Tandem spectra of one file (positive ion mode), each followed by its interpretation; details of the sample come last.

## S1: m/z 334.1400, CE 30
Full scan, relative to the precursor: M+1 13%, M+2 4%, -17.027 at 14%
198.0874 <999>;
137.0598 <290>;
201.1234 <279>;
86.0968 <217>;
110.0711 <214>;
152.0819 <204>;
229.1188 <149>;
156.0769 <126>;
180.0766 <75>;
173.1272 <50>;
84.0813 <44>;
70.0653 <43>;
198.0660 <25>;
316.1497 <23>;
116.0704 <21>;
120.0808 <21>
Likely formula C16H19N3O5 ([M+H]+, ion C16H20N3O5+). Likely class: Carboxylic acids and derivatives. (p = 0.93). It comes off at 3.2 min.
Peaks: 70.0653 C4H8N+; 84.0813 C5H10N+; 86.0968 C5H12N+; 110.0711 C5H8N3+; 137.0598 C8H9O2+ loss of C8H11N3O3; 152.0819 C7H10N3O+ loss of C9H10O4; 156.0769 C6H10N3O2+ loss of C10H10O3; 180.0766 C8H10N3O2+ loss of C8H10O3; 198.0874 C8H12N3O3+ loss of C8H8O2; 229.1188 C10H17N2O4+ loss of C6H3NO

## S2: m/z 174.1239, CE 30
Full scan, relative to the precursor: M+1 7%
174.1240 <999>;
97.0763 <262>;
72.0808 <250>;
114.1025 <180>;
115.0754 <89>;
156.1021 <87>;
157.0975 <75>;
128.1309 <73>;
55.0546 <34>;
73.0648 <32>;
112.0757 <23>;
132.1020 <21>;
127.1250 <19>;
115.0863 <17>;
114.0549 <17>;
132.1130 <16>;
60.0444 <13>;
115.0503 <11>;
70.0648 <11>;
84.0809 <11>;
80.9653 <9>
Likely formula C7H15N3O2 ([M+H]+, ion C7H16N3O2+). Likely class: Carboxylic acids and derivatives. (p = 0.96). It comes off at 3.2 min.
Peaks: 55.0546 C4H7+ loss of C3H9N3O2; 60.0444 C2H6NO+ loss of C5H10N2O; 70.0648 C4H8N+ loss of C3H8N2O2; 72.0808 C4H10N+ loss of C3H6N2O2; 73.0648 C4H9O+ loss of C3H7N3O; 84.0809 C5H10N+ loss of C2H6N2O2; 97.0763 C5H9N2+ loss of C2H7NO2; 112.0757 C6H10NO+ loss of CH6N2O; 114.0549 C5H8NO2+ loss of C2H8N2; 114.1025 C5H12N3+ loss of C2H4O2; 115.0503 C4H7N2O2+ loss of C3H9N; 115.0754 C6H11O2+ loss of CH5N3; 115.0863 C5H11N2O+ loss of C2H5NO; 132.1020 C6H14NO2+ loss of CH2N2; 132.1130 C5H14N3O+ loss of C2H2O; 157.0975 C7H13N2O2+ loss of NH3; 174.1240 precursor

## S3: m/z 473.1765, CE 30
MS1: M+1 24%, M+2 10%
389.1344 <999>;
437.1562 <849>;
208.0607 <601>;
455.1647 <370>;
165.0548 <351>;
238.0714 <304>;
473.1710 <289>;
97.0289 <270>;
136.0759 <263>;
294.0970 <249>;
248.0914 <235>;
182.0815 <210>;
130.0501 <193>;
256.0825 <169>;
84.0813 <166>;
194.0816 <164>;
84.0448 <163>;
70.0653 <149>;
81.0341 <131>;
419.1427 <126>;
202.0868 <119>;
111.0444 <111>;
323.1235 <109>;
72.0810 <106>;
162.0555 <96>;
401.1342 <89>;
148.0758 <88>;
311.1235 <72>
Likely formula C20H28N2O11 ([M+H]+, ion C20H29N2O11+). (p = 0.98). It comes off at 3.2 min.
Possible structures for C20H28N2O11 [M+H]+ (probability): O=C(CCC(NCC(=O)C(O)C(O)C(O)CO)C(=O)O)NC(Cc1ccc(O)cc1)C(=O)O (in silico), p=12%; none of these, p=88%
Peaks: 70.0653 C4H8N+; 72.0810 C4H10N+; 81.0341 C5H5O+; 84.0448 C4H6NO+; 84.0813 C5H10N+; 97.0289 C5H5O2+; 111.0444 C6H7O2+; 130.0501 C5H8NO3+; 136.0759 C8H10NO+; 148.0758 C9H10NO+; 162.0555 C9H8NO2+; 165.0548 C9H9O3+; 182.0815 C9H12NO3+; 194.0816 C10H12NO3+; 202.0868 C12H12NO2+; 208.0607 C10H10NO4+; 238.0714 C11H12NO5+; 248.0914 C13H14NO4+; 256.0825 C11H14NO6+; 294.0970 C14H16NO6+ loss of C6H13NO5; 311.1235 C14H19N2O6+ loss of C6H10O5; 323.1235 C15H19N2O6+ loss of C5H10O5; 389.1344 C19H21N2O7+ loss of CH8O4; 401.1342 C20H21N2O7+ loss of H8O4; 419.1427 C17H25NO11+•; 437.1562 C20H25N2O9+ loss of 2 H2O

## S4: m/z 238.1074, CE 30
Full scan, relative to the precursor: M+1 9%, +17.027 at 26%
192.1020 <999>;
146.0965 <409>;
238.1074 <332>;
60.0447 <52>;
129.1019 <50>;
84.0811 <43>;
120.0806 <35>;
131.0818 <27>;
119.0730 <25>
Likely formula C12H15NO4 ([M+H]+, ion C12H16NO4+). (p = 0.98). It comes off at 3.2 min.
Possible structures for C12H15NO4 [M+H]+ (probability): 1-carboxyethylphenylalanine, CC(NC(Cc1ccccc1)C(=O)O)C(=O)O, p=30%; none of these, p=70%
Peaks: 60.0447 C2H6NO+ loss of C10H10O3; 84.0811 C5H10N+ loss of C7H6O4; 146.0965 C10H12N+ loss of C2H4O4; 192.1020 C11H14NO2+ loss of CH2O2; 238.1074 precursor

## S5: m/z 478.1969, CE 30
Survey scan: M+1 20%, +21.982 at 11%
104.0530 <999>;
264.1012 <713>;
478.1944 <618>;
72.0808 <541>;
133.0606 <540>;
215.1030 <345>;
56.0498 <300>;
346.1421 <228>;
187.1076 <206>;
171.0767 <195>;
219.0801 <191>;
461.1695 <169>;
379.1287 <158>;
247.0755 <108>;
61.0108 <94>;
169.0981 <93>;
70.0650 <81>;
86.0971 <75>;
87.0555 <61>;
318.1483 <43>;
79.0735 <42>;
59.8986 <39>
Likely formula C18H31N5O8S ([M+H]+, ion C18H32N5O8S+). (p = 1.00). It comes off at 3.2 min.
Possible structures for C18H31N5O8S [M+H]+ (probability): CSCCC(NC(=O)C(CC(=O)O)NC(=O)C(N)C(C)C)C(=O)NC(CC(N)=O)C(=O)O (in silico), p=13%; none of these, p=87%
Peaks: 56.0498 C3H6N+; 61.0108 C2H5S+; 70.0650 C4H8N+; 72.0808 C4H10N+; 86.0971 C5H12N+; 87.0555 C3H7N2O+; 104.0530 C4H10NS+; 133.0606 C4H9N2O3+; 169.0981 C8H13N2O2+; 171.0767 C7H11N2O3+; 187.1076 C8H15N2O3+; 215.1030 C9H15N2O4+; 318.1483 C13H24N3O4S+ loss of C5H8N2O4; 379.1287 C13H23N4O7S+ loss of C5H9NO; 461.1695 C18H29N4O8S+ loss of NH3; 478.1944 precursor

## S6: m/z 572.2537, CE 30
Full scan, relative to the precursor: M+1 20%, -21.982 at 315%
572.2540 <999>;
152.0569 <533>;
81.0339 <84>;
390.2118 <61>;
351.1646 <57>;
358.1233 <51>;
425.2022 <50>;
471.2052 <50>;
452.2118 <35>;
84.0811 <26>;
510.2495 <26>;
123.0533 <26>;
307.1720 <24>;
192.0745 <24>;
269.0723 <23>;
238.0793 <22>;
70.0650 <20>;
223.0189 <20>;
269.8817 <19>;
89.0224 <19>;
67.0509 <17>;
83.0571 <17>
Likely formula C22H39N5O11 ([M+Na]+, ion C22H39N5NaO11+). Another ion of the same compound would help confirm this. (p = 0.93). It comes off at 3.2 min.
Peaks: 81.0339 C5H5O+; 84.0811 C5H10N+; 123.0533 C4H8N2NaO+; 152.0569 C5H6N5O+; 192.0745 C7H11N3NaO2+; 269.0723 C6H13N4O8+; 358.1233 C12H21N3NaO8+; 471.2052 C18H32N4NaO9+ loss of C4H7NO2; 572.2540 precursor

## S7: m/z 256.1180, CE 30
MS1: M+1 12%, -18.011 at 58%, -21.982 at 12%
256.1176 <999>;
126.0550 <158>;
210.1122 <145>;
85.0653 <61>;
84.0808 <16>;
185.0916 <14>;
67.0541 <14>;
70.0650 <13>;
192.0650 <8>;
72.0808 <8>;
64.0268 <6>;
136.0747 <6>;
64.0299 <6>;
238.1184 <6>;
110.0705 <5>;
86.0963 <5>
Likely formula C12H17NO5 ([M+H]+, ion C12H18NO5+). (p = 0.88). It comes off at 3.2 min.
Peaks: 67.0541 C5H7+ loss of C7H11NO5; 70.0650 C4H8N+ loss of C8H10O5; 72.0808 C4H10N+ loss of C8H8O5; 84.0808 C5H10N+ loss of C7H8O5; 85.0653 C5H9O+ loss of C7H9NO4; 126.0550 C6H8NO2+ loss of C6H10O3; 192.0650 C10H10NO3+ loss of C2H8O2; 210.1122 C11H16NO3+ loss of CH2O2; 256.1176 precursor

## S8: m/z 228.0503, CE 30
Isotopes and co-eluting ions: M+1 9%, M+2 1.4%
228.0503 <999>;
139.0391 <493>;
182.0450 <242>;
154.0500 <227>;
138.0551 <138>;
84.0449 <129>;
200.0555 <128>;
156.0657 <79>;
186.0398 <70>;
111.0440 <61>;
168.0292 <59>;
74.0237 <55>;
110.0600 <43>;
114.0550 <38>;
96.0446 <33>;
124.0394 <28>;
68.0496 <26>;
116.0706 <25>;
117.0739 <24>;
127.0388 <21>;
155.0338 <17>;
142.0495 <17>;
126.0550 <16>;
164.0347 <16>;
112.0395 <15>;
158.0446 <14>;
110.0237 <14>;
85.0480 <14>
Likely formula C9H9NO6 ([M+H]+, ion C9H10NO6+). (p = 0.72). It comes off at 3.2 min.
Peaks: 68.0496 C4H6N+ loss of C5H4O6; 74.0237 C2H4NO2+ loss of C7H6O4; 84.0449 C4H6NO+ loss of C5H4O5; 96.0446 C5H6NO+ loss of C4H4O5; 110.0600 C6H8NO+ loss of C3H2O5; 111.0440 C6H7O2+ loss of C3H3NO4; 114.0550 C5H8NO2+ loss of C4H2O4; 124.0394 C6H6NO2+ loss of C3H4O4; 127.0388 C6H7O3+ loss of C3H3NO3; 138.0551 C7H8NO2+ loss of C2H2O4; 139.0391 C7H7O3+ loss of C2H3NO3; 154.0500 C7H8NO3+ loss of C2H2O3; 156.0657 C7H10NO3+ loss of C2O3; 168.0292 C7H6NO4+ loss of C2H4O2; 182.0450 C8H8NO4+ loss of CH2O2; 186.0398 C7H8NO5+ loss of C2H2O; 200.0555 C8H10NO5+ loss of CO; 228.0503 precursor

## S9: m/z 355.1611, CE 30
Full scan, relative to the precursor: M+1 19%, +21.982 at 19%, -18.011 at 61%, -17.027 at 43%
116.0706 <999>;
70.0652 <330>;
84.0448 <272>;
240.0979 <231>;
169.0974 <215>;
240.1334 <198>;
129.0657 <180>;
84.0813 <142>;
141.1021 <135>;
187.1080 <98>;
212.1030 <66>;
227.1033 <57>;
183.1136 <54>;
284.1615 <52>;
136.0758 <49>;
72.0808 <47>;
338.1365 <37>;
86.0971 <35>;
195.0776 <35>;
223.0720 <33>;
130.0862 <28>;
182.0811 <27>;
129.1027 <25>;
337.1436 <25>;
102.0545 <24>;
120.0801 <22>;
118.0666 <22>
Likely formula C15H22N4O6 ([M+H]+, ion C15H23N4O6+). Likely class: Polypeptides. (p = 0.95). It comes off at 3.3 min.
Possible structures for C15H22N4O6 [M+H]+ (probability): NC(=O)CCC(NC(=O)C1CCC(=O)N1)C(=O)N1CCCC1C(=O)O (in silico), p=22%; none of these, p=78%
Peaks: 70.0652 C4H8N+; 72.0808 C4H10N+; 84.0448 C4H6NO+; 84.0813 C5H10N+; 116.0706 C5H10NO2+; 129.0657 C5H9N2O2+; 136.0758 C8H10NO+; 141.1021 C7H13N2O+; 169.0974 C8H13N2O2+ loss of C7H10N2O4; 183.1136 C9H15N2O2+ loss of C6H8N2O4; 187.1080 C8H15N2O3+ loss of C7H8N2O3; 212.1030 C9H14N3O3+ loss of C6H9NO3; 227.1033 C10H15N2O4+ loss of C5H8N2O2; 240.0979 C10H14N3O4+ loss of C5H9NO2; 284.1615 C13H22N3O4+ loss of C2HNO2

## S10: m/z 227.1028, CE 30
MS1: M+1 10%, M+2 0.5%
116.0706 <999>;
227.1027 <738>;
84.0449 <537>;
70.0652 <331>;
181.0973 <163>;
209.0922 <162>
C10H14N2O4, seen as [M+H]+. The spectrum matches PyroGlu-Pro, C1CCN(C(=O)C2CCC(=O)N2)C1C(=O)O (MSI level 2). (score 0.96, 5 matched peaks). It comes off at 3.3 min.
Peaks: 70.0652 C4H8N+ pyrrolinium (proline/pyrrolidine immonium); 84.0449 C4H6NO+ loss of C6H9NO3; 116.0706 C5H10NO2+ loss of C5H5NO2; 181.0973 C9H13N2O2+ loss of CH2O2; 209.0922 C10H13N2O3+ loss of H2O; 227.1027 precursor

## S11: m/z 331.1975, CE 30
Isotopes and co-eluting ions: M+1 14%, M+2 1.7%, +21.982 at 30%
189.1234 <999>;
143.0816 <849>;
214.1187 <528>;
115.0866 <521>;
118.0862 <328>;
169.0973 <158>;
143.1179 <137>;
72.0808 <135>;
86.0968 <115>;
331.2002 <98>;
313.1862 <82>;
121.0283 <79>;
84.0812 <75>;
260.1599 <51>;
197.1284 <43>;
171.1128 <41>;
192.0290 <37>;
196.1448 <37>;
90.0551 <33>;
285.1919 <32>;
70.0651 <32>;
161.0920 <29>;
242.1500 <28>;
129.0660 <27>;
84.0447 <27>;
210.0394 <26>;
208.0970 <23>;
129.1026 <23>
Likely formula C14H26N4O5 ([M+H]+, ion C14H27N4O5+). (p = 0.99). It comes off at 3.3 min.
Possible structures for C14H26N4O5 [M+H]+ (probability): CC(N)C(=O)NC(C)C(=O)NC(C)C(=O)NC(C(=O)O)C(C)C, p=44%; none of these, p=56%
Peaks: 72.0808 C4H10N+; 84.0812 C5H10N+; 86.0968 C5H12N+; 115.0866 C5H11N2O+; 118.0862 C5H12NO2+; 121.0283 C7H5O2+; 143.0816 C6H11N2O2+ loss of C8H16N2O3; 143.1179 C7H15N2O+ loss of C7H12N2O4; 169.0973 C8H13N2O2+ loss of C6H14N2O3; 171.1128 C8H15N2O2+ loss of C6H12N2O3; 189.1234 C8H17N2O3+ loss of C6H10N2O2; 197.1284 C10H17N2O2+ loss of C4H10N2O3; 214.1187 C9H16N3O3+ loss of C5H11NO2; 260.1599 C11H22N3O4+ loss of C3H5NO; 313.1862 C14H25N4O4+ loss of H2O; 331.2002 precursor

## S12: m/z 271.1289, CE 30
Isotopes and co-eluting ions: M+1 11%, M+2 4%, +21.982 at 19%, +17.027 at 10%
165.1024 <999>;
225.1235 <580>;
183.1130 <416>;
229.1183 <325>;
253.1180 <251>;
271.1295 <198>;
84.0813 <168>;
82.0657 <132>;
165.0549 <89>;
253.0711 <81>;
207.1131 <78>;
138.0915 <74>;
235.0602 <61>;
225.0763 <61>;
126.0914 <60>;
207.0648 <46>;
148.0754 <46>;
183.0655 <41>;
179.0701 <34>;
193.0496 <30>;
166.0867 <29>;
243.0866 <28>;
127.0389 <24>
Likely formula C12H18N2O5 ([M+H]+, ion C12H19N2O5+). (p = 0.86). It comes off at 3.3 min.
Peaks: 82.0657 C5H8N+ loss of C7H11NO5; 84.0813 C5H10N+ loss of C7H9NO5; 126.0914 C7H12NO+ loss of C5H7NO4; 138.0915 C8H12NO+ loss of C4H7NO4; 148.0754 C9H10NO+ loss of C3H9NO4; 165.0549 C9H9O3+ loss of C3H10N2O2; 165.1024 C9H13N2O+ loss of C3H6O4; 183.0655 C9H11O4+ loss of C3H8N2O; 183.1130 C9H15N2O2+ loss of C3H4O3; 207.0648 C11H11O4+ loss of CH8N2O; 207.1131 C11H15N2O2+ loss of CH2O2 + H2O; 225.0763 C11H13O5+ loss of CH6N2; 225.1235 C11H17N2O3+ loss of CH2O2; 229.1183 C10H17N2O4+ loss of C2H2O; 253.1180 C12H17N2O4+ loss of H2O; 271.1295 precursor

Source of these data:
MS platform: Thermo Q Exactive Orbitrap
Study design: Mouse intestinal contents were profiled by untargeted metabolomics to see how enterotoxigenic Bacteroides fragilis and its toxin BFT change the gut metabolome.
Sample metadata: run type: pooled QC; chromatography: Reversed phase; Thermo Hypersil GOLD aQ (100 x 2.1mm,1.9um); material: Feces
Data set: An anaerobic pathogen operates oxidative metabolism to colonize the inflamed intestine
